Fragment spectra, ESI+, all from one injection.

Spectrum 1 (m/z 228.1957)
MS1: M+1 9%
55.0550: 15 <C4H7+ loss of C9H19NO2>
67.0549: 38 <C5H7+ loss of C8H19NO2>
69.0706: 29 <C5H9+ loss of C8H17NO2>
71.0498: 12 <C4H7O+ loss of C9H19NO>
81.0705: 53 <C6H9+ loss of C7H17NO2>
83.0861: 42 <C6H11+ loss of C7H15NO2>
93.0704: 13 <C7H9+ loss of C6H17NO2>
95.0497: 15 <C6H7O+ loss of C7H19NO>
95.0860: 100 <C7H11+ loss of C6H15NO2>
97.0653: 11 <C6H9O+ loss of C7H17NO>
97.1016: 29 <C7H13+ loss of C6H13NO2>
109.1015: 60 <C8H13+ loss of C5H13NO2>
119.0858: 14 <C9H11+ loss of C4H15NO2>
133.1013: 15 <C10H13+ loss of C3H13NO2>
141.0005: 41
151.1481: 14 <C11H19+ loss of C2H7NO2>
170.0272: 20
175.1482: 68 <C13H19+ loss of 2 H2O + NH3>
193.1587: 40 <C13H21O+ loss of H2O + NH3>
211.1692: 15 <C13H23O2+ loss of NH3>
217.0079: 22
228.1954: 20 <C13H26NO2+ precursor>
What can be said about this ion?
Composition C13H26NO2+; not identified further. Class: Fatty Acyls. (p = 1.00). tR 1.9 min. CE 35.

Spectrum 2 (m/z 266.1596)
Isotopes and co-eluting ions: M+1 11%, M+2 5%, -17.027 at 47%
55.0186: 2
72.0814: 2
73.0290: 2
89.0603: 3
99.0445: 100 <C5H7O2+ loss of C6H17NO4>
117.0549: 9 <C5H9O3+ loss of C6H15NO3>
121.0842: 1
133.0862: 1
161.0809: 2
219.0460: 3
249.1334: 10 <C11H21O6+ loss of NH3>
249.1966: 2
What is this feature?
Composition C11H24NO6+; not identified further. (p = 0.99). tR 1.9 min. CE 35.

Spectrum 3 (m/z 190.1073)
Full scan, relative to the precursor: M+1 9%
54.0346: 1
70.0658: 5 <C4H8N+ loss of C4H8O4>
72.9886: 1
79.9078: 1
98.0605: 40 <C5H8NO+ loss of C3H8O3>
105.1405: 1
116.0709: 100 <C5H10NO2+ loss of C3H6O2>
137.0058: 5
149.0234: 7
154.0865: 2
158.9576: 1
162.0374: 2
172.0967: 2
184.1611: 1
190.1074: 43 <C8H16NO4+ precursor>
Identity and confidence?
Composition C8H16NO4+; not identified further. Class: Carboxylic acids and derivatives. (p = 1.00). tR 1.9 min. CE 35.

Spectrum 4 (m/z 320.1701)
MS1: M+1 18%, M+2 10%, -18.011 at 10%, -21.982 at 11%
55.0186: 5 <C3H3O+>
72.0451: 6
98.0606: 5
99.0445: 100 <C5H7O2+>
116.0710: 4
143.0704: 4 <C7H11O3+ loss of C7H15NO4>
171.0655: 1
258.1345: 1
297.0918: 1
320.1705: 6 <C14H26NO7+ precursor>
Best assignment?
Composition C14H26NO7+; not identified further. (p = 0.99). tR 2.0 min. CE 35.

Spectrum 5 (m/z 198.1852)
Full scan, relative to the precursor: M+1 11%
55.0548: 1
57.0704: 1
67.0548: 1
69.0706: 2 <C5H9+ loss of C7H15NO>
71.0862: 11 <C5H11+ loss of C7H13NO>
81.0703: 1
82.0655: 1
83.0495: 1
83.0861: 3 <C6H11+ loss of C6H13NO>
85.0655: 3 <C5H9O+ loss of C7H15N>
88.1126: 6 <C5H14N+ loss of C7H10O>
95.0858: 1
97.1016: 2 <C7H13+ loss of C5H11NO>
100.0761: 2
114.0915: 1
128.0706: 1
152.1434: 2
156.1382: 1
163.1481: 1
170.1539: 45 <C10H20NO+ loss of C2H4>
180.1382: 1
198.1853: 100 <C12H24NO+ precursor>
What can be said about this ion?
Composition C12H24NO+; not identified further. (p = 1.00). tR 2.0 min. CE 35.

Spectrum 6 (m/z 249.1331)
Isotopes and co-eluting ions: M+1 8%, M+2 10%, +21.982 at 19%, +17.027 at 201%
55.0186: 6 <C3H3O+ loss of C8H18O5>
59.0499: 1
69.0705: 3
73.0290: 2
81.0705: 1
85.0655: 1
89.0603: 2
99.0445: 100 <C5H7O2+ loss of C6H14O4>
100.0763: 2
105.0470: 2
111.0443: 1
117.0548: 2
122.0735: 3
128.0710: 2
133.1014: 2
137.0597: 2
143.0705: 2
161.0964: 2
204.1150: 12
231.1015: 2
232.1099: 17
249.1356: 3 <C11H21O6+ precursor>
Best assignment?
C11H21O6+; most likely C11H20O6 as [M+H]+. No structure assigned. (p = 0.95). tR 2.0 min. CE 35.
Candidates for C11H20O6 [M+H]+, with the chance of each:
- 2-[2-[2-(2-hydroxyethoxy)ethoxy]ethoxy]ethyl prop-2-enoate, C=CC(=O)OCCOCCOCCOCCO, p=49%
- C=CC(=O)OCCOC(C)C(CO)(CO)CO, p=7%
- other, p=44%

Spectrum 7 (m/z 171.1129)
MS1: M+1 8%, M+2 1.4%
55.0550: 1
71.0498: 1
72.0451: 5 <C3H6NO+ loss of C5H9NO>
83.0862: 2
89.0715: 7 <C3H9N2O+ loss of C5H6O>
100.1125: 1
108.0810: 1
114.0917: 1
123.1170: 1
125.1075: 57 <C7H13N2+ loss of CH2O2>
126.0915: 1
135.1172: 1
141.1275: 1
142.0863: 1
153.1024: 1
153.1273: 1
154.0862: 2
171.1128: 100 <C8H15N2O2+ precursor>
What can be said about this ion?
C8H15N2O2+; most likely C8H14N2O2 as [M+H]+. No structure assigned. Class: Carboxylic acids and derivatives. (p = 0.85). tR 2.0 min. CE 35.

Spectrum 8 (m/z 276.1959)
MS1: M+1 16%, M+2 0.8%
57.0707: 15 <C4H9+>
133.1012: 1
161.0961: 15 <C11H13O+ loss of C6H13NO>
163.1116: 3
171.1167: 1
175.1120: 2
177.1274: 10 <C12H17O+ loss of C5H9NO>
178.1227: 4
189.1638: 1
203.1066: 4 <C13H15O2+ loss of C4H11N>
213.1640: 1
217.1586: 7 <C15H21O+ loss of C2H5NO>
220.1331: 6 <C13H18NO2+ loss of C4H8>
231.1743: 2
233.1898: 13 <C16H25O+ loss of HNCO>
234.1851: 100 <C15H24NO+ loss of C2H2O>
259.1692: 5 <C17H23O2+ loss of NH3>
276.1956: 37 <C17H26NO2+ precursor>
Which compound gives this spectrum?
Composition C17H26NO2+; not identified further. (p = 0.93). tR 2.0 min. CE 35.
Candidates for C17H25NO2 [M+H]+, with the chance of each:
- CC(C)(C)c1cc(C2CC(=O)N2)cc(C(C)(C)C)c1O (in silico), p=10%
- 3-(3,5-ditert-butyl-2-hydroxyphenyl)prop-2-enamide, CC(C)(C)c1cc(C=CC(N)=O)c(O)c(C(C)(C)C)c1, p=3%
- other, p=87%

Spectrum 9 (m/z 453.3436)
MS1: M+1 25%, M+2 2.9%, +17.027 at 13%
55.0550: 2 <C4H7+>
83.0862: 5 <C6H11+>
100.0761: 1
100.1125: 37 <C6H14N+>
111.0444: 3 <C6H7O2+>
114.0916: 3 <C6H12NO+>
127.0868: 2 <C6H11N2O+>
128.0708: 4 <C6H10NO2+>
139.0866: 3 <C7H11N2O+>
140.0707: 2 <C7H10NO2+>
182.1540: 13 <C11H20NO+>
209.1649: 22 <C12H21N2O+>
210.1489: 20 <C12H20NO2+>
226.1913: 8 <C12H24N3O+>
227.1756: 2 <C12H23N2O2+>
228.1593: 2 <C12H22NO3+>
322.2488: 1
326.2801: 5
336.2279: 6
417.3225: 1
435.3329: 19
453.3434: 100 <C24H45N4O4+ precursor>
Best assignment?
Composition C24H45N4O4+; not identified further. Class: Lactams. (p = 0.99). tR 2.0 min. CE 35.

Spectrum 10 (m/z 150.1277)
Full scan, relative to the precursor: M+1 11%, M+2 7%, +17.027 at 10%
121.0889: 1 <C8H11N+•>
135.1044: 2 <C9H13N+•>
150.1278: 100 <C10H16N+ precursor>
Annotation?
Composition C10H16N+; not identified further. (p = 1.00). tR 2.0 min. CE 35.

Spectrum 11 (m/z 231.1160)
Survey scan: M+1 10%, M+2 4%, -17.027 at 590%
55.0551: 4 <C4H7+ loss of C6H12N2O2S>
56.0503: 2
58.0292: 1
69.0706: 2
72.0815: 100 <C4H10N+ loss of C6H9NO2S>
80.1050: 1
81.0705: 1
86.0970: 77 <C5H12N+ loss of C5H7NO2S>
95.0496: 2
99.0448: 2
117.0703: 1
118.0865: 2
131.0857: 2
132.1021: 5 <C6H14NO2+ loss of C4H5NS>
141.0005: 6
156.0945: 1
158.0272: 7 <C6H8NO2S+ loss of C4H11N>
171.1175: 1
177.8205: 1
185.0964: 2
185.1651: 5
214.0897: 6 <C10H16NO2S+ loss of NH3>
Which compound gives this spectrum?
Composition C10H19N2O2S+; not identified further. (p = 0.96). tR 2.0 min. CE 35.

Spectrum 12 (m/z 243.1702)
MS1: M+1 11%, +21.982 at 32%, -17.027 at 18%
67.0551: 3
81.0706: 17 <C6H9+ loss of C6H14N2O3>
85.0654: 3
93.0703: 4 <C7H9+ loss of C5H14N2O3>
98.0969: 27 <C6H12N+ loss of C6H11NO3>
99.0809: 9 <C6H11O+ loss of C6H12N2O2>
100.0762: 11 <C5H10NO+ loss of C7H13NO2>
102.0917: 9 <C5H12NO+ loss of C7H11NO2>
111.0445: 5 <C6H7O2+ loss of C6H16N2O>
114.0917: 16 <C6H12NO+ loss of C6H11NO2>
116.1073: 18 <C6H14NO+ loss of C6H9NO2>
123.1172: 5 <C9H15+ loss of C3H8N2O3>
128.0707: 10 <C6H10NO2+ loss of C6H13NO>
151.0757: 3
164.1434: 3
185.0809: 3
198.1489: 63 <C11H20NO2+ loss of CH3NO>
208.1334: 5 <C12H18NO2+ loss of H2O + NH3>
225.1598: 4 <C12H21N2O2+ loss of H2O>
226.1437: 100 <C12H20NO3+ loss of NH3>
226.1797: 15
243.1706: 25 <C12H23N2O3+ precursor>
Annotation?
Composition C12H23N2O3+; not identified further. (p = 1.00). tR 2.0 min. CE 35.
Candidates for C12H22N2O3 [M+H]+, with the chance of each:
- NC(=O)CCCCC(=O)NCCCCCC=O (in silico), p=11%
- other, p=89%

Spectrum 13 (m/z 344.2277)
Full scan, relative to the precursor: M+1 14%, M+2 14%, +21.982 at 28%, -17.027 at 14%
71.0862: 3
81.0705: 3
86.0969: 3
87.0446: 5 <C4H7O2+>
89.0602: 100 <C4H9O2+ from *CCOCCO>
95.0859: 4
99.0445: 13 <C5H7O2+>
107.0705: 6 <C4H11O3+ from *OCCOCCO>
107.8453: 2
119.0859: 2
128.8385: 3
130.0865: 4
133.0859: 58 <C6H13O3+ from *CCOCCOCCO>
177.1123: 16 <C8H17O4+ from *CCOCCOCCOCCO>
184.1776: 3
232.2285: 2
239.1489: 3
240.2320: 15
241.2354: 54
273.1843: 2
291.1427: 4
327.2013: 72
Annotation?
[M+NH4]+ of C14H30O8: heptaethylene glycol, OCCOCCOCCOCCOCCOCCOCCO. (p = 0.93). tR 2.1 min. CE 35.
Candidates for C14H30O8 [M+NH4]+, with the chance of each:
- heptaethylene glycol, OCCOCCOCCOCCOCCOCCOCCO, p=93%
- other, p=7%

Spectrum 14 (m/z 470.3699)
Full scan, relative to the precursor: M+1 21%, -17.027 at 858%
81.0705: 24 <C6H9+>
98.0967: 19 <C6H12N+>
100.1126: 40 <C6H14N+>
114.0916: 71 <C6H12NO+>
159.8958: 18
182.1538: 38 <C11H20NO+>
198.1487: 54 <C11H20NO2+>
209.1651: 28 <C12H21N2O+>
210.1486: 100
211.1523: 19
226.1436: 35 <C12H20NO3+>
227.1751: 27
228.1598: 27 <C12H22NO3+>
236.8092: 14
241.7475: 15
245.1859: 22 <C12H25N2O3+>
337.2119: 22
355.2225: 46
435.1836: 17
435.3318: 21
452.3119: 44
453.3443: 95 <C24H45N4O4+ loss of NH3>
Annotation?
C24H48N5O4+; most likely C24H44N4O4 as [M+NH4]+. No structure assigned. Class: Lactams. Another ion of the same compound would help confirm this. (p = 0.87). tR 2.1 min. CE 35.

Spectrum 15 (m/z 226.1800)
57.0706: 8 <C4H9+ loss of C9H15NO2>
67.0548: 7 <C5H7+ loss of C8H17NO2>
69.0705: 9 <C5H9+ loss of C8H15NO2>
81.0705: 42 <C6H9+ loss of C7H15NO2>
83.0862: 17 <C6H11+ loss of C7H13NO2>
93.0702: 9 <C7H9+ loss of C6H15NO2>
95.0860: 14 <C7H11+ loss of C6H13NO2>
96.0812: 7 <C6H10N+ loss of C7H14O2>
97.1017: 12 <C7H13+ loss of C6H11NO2>
98.0969: 22 <C6H12N+ loss of C7H12O2>
99.0808: 11 <C6H11O+ loss of C7H13NO>
103.0392: 9
107.0861: 11 <C8H11+ loss of C5H13NO2>
116.1073: 14 <C6H14NO+ loss of C7H10O>
121.1012: 8 <C9H13+ loss of C4H11NO2>
163.1483: 14 <C12H19+ loss of CH5NO2>
180.1747: 34 <C12H22N+ loss of CH2O2>
181.1583: 9 <C12H21O+ loss of CH3NO>
191.0912: 9
198.1489: 59 <C11H20NO2+ loss of C2H4>
198.1851: 10 <C12H24NO+ loss of CO>
226.1797: 100 <C13H24NO2+ precursor>
Best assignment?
Composition C13H24NO2+; not identified further. (p = 0.97). tR 2.1 min. CE 35.

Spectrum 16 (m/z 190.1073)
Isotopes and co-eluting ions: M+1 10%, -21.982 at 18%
70.0658: 3
98.0605: 36 <C5H8NO+ loss of C3H8O3>
109.0108: 1
116.0709: 100 <C5H10NO2+ loss of C3H6O2>
137.0054: 5
149.0233: 6
154.0864: 2
172.0972: 1
190.1075: 37 <C8H16NO4+ precursor>
Annotation?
Composition C8H16NO4+; not identified further. (p = 1.00). tR 2.1 min. CE 35.

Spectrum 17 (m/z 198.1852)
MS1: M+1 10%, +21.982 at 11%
55.0550: 1
57.0706: 1
69.0705: 2 <C5H9+ loss of C7H15NO>
71.0863: 8 <C5H11+ loss of C7H13NO>
81.0704: 2 <C6H9+ loss of C6H15NO>
82.0656: 1
83.0497: 1
83.0861: 2 <C6H11+ loss of C6H13NO>
85.0653: 2 <C5H9O+ loss of C7H15N>
88.1127: 6 <C5H14N+ loss of C7H10O>
90.0635: 1
97.1017: 2 <C7H13+ loss of C5H11NO>
100.0761: 2 <C5H10NO+ loss of C7H14>
110.0606: 1
114.0917: 1
121.1014: 1
128.0707: 1
152.1071: 1
152.1434: 2 <C10H18N+ loss of C2H6O>
170.1540: 37 <C10H20NO+ loss of C2H4>
180.1379: 1
198.1853: 100 <C12H24NO+ precursor>
Identity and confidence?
Composition C12H24NO+; not identified further. (p = 1.00). tR 2.2 min. CE 35.

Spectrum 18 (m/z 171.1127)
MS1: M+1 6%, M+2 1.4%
72.0451: 5 <C3H6NO+ loss of C5H9NO>
83.0862: 2
89.0715: 7 <C3H9N2O+ loss of C5H6O>
100.1125: 1
108.0811: 1
114.0916: 1
125.1075: 61 <C7H13N2+ loss of CH2O2>
126.0914: 1
141.1274: 1
142.0863: 1
154.0861: 2
171.1128: 100 <C8H15N2O2+ precursor>
Identity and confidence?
C8H15N2O2+; most likely C8H14N2O2 as [M+H]+. No structure assigned. Class: Carboxylic acids and derivatives. (p = 0.85). tR 2.2 min. CE 35.

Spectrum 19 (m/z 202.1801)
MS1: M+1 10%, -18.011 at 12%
57.0706: 2
62.0608: 16 <C2H8NO+ loss of C9H16O>
81.0704: 1 <C6H9+ loss of C5H15NO2>
83.0861: 1 <C6H11+ loss of C5H13NO2>
84.0814: 1 <C5H10N+ tetrahydropyridinium (piperidine type)>
85.0655: 4 <C5H9O+ loss of C6H15NO>
102.0918: 44 <C5H12NO+ loss of C6H12O>
123.1172: 3 <C9H15+ loss of C2H9NO2>
144.0654: 1
146.1177: 2 <C7H16NO2+ loss of C4H8>
156.1383: 1
184.0970: 1
184.1332: 2
202.1801: 100 <C11H24NO2+ precursor>
Which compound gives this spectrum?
C11H23NO2, seen as [M+H]+. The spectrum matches 4-Hydroxy-1-(2-hydroxyethyl)-2,2,6,6-tetramethylpiperidine, C1(O)CC(C)(C)N(CCO)C(C)(C)C1 (MSI level 2). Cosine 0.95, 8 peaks. tR 2.2 min. CE 35.

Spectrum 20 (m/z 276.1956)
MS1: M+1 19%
57.0707: 15 <C4H9+>
133.1015: 1
159.1167: 1
161.0961: 15 <C11H13O+ loss of C6H13NO>
163.1117: 3
171.1168: 1
175.1117: 2
177.1274: 10 <C12H17O+ loss of C5H9NO>
178.1226: 3
189.1640: 1
203.1067: 5 <C13H15O2+ loss of C4H11N>
217.1587: 8 <C15H21O+ loss of C2H5NO>
220.1331: 7 <C13H18NO2+ loss of C4H8>
231.1740: 2
233.1899: 14 <C16H25O+ loss of HNCO>
234.1851: 100 <C15H24NO+ loss of C2H2O>
259.1691: 5 <C17H23O2+ loss of NH3>
276.1956: 35 <C17H26NO2+ precursor>
What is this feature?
Composition C17H26NO2+; not identified further. (p = 0.93). tR 2.2 min. CE 35.
Candidates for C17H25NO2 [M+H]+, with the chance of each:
- CC(C)(C)c1cc(C2CC(=O)N2)cc(C(C)(C)C)c1O (in silico), p=10%
- 3-(3,5-ditert-butyl-2-hydroxyphenyl)prop-2-enamide, CC(C)(C)c1cc(C=CC(N)=O)c(O)c(C(C)(C)C)c1, p=3%
- other, p=87%

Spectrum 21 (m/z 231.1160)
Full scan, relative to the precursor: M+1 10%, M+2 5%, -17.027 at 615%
55.0550: 5 <C4H7+ loss of C6H12N2O2S>
69.0706: 2
71.0862: 1
72.0815: 100 <C4H10N+ loss of C6H9NO2S>
83.0497: 9 <C5H7O+ loss of C5H12N2OS>
86.0970: 53 <C5H12N+ loss of C5H7NO2S>
95.0497: 2
99.0445: 2
132.1022: 4 <C6H14NO2+ loss of C4H5NS>
141.0006: 6
155.0339: 4
158.0270: 7 <C6H8NO2S+ loss of C4H11N>
171.0652: 2
173.0442: 5
185.0808: 1
185.1650: 3
196.0442: 1
213.0917: 1
214.0894: 4 <C10H16NO2S+ loss of NH3>
221.1483: 3
What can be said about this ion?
Composition C10H19N2O2S+; not identified further. (p = 0.96). tR 2.2 min. CE 35.

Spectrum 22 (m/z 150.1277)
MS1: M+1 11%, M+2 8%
121.0888: 1 <C8H11N+•>
135.1044: 2 <C9H13N+•>
150.1278: 100 <C10H16N+ precursor>
What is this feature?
Composition C10H16N+; not identified further. (p = 1.00). tR 2.2 min. CE 35.

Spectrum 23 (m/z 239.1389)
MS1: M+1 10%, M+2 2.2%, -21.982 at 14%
56.0503: 17 <C3H6N+ loss of C9H13NO3>
89.0603: 38
107.0706: 2
110.0603: 3
124.1122: 2
128.0709: 3
133.0860: 18
136.1121: 2
148.1121: 12 <C10H14N+ loss of C2H5NO3>
149.0962: 4 <C10H13O+ loss of C2H6N2O2>
151.0965: 2
164.1072: 7 <C10H14NO+ loss of C2H5NO2>
165.1387: 16 <C10H17N2+ loss of C2H2O3>
166.1227: 8 <C10H16NO+ loss of C2H3NO2>
176.1071: 11 <C11H14NO+ loss of CH5NO2>
177.1118: 2
193.1336: 90 <C11H17N2O+ loss of CH2O2>
194.1177: 5 <C11H16NO2+ loss of CH3NO>
212.1282: 16 <C11H18NO3+ loss of HCN>
216.2276: 5
221.1285: 22 <C12H17N2O2+ loss of H2O>
239.1387: 100 <C12H19N2O3+ precursor>
What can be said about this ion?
Best ion formula, uncertain: C12H19N2O3+. (p = 0.81). tR 2.2 min. CE 35.

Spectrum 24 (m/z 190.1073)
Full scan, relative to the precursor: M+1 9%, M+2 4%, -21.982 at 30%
70.0657: 4
98.0605: 41 <C5H8NO+ loss of C3H8O3>
116.0708: 100 <C5H10NO2+ loss of C3H6O2>
149.0232: 4
154.0862: 1
172.0966: 1
190.1073: 41 <C8H16NO4+ precursor>
Best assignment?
Composition C8H16NO4+; not identified further. Class: Carboxylic acids and derivatives. (p = 1.00). tR 2.3 min. CE 35.

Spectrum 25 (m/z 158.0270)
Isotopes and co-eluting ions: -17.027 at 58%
53.0394: 9 <C4H5+ loss of C2H3NO2S>
72.0452: 1
72.0815: 3
77.0393: 5 <C6H5+ loss of H3NO2S>
81.0341: 2
95.0497: 100 <C6H7O+ loss of HNOS>
95.0861: 2
98.0970: 2
105.0452: 34
112.0762: 1
118.0656: 2
140.0709: 2
140.1070: 1
141.0006: 56 <C6H5O2S+ loss of NH3>
158.0275: 1 <C6H8NO2S+ precursor>
What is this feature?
Composition C6H8NO2S+; not identified further. Class: Benzene and substituted derivatives. (p = 1.00). tR 2.4 min. CE 35.

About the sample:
Acquired on: Q Exactive
Sample metadata: method: HILIC positive mode DDA; time: 0 hours; material: marine particulate matter on filter; latitude and longitude as deposited: 48.15 N, 123.01 W; treatment: 13C7,15N-labelled homarine; setting: Puget Sound seawater, 8 m depth, summer; dose: 90 nM
Data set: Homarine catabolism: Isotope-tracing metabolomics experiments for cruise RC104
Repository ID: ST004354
